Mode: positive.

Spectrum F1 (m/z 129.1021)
strong (>30%): 129.1021 [C6H13N2O+ (precursor)]
medium (5-30%): 83.0492 [C5H7O+ (loss of CH6N2)] 86.0932
weak (<5%): 112.0755 [C6H10NO+ (loss of NH3)] 111.0809
Annotation?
Ion C6H13N2O+, likely [M+H]+ of C6H12N2O; structure open. (p = 0.92). tR 1.5 min.
Ranked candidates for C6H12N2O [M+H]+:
  piperidine-1-carboxamide, NC(=O)N1CCCCC1: 0.18
  4-Piperidinecarboxamide, NC(=O)C1CCNCC1: 0.11
  something else: 0.71

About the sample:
MS platform: maXis
Run details: run type: blank
Title: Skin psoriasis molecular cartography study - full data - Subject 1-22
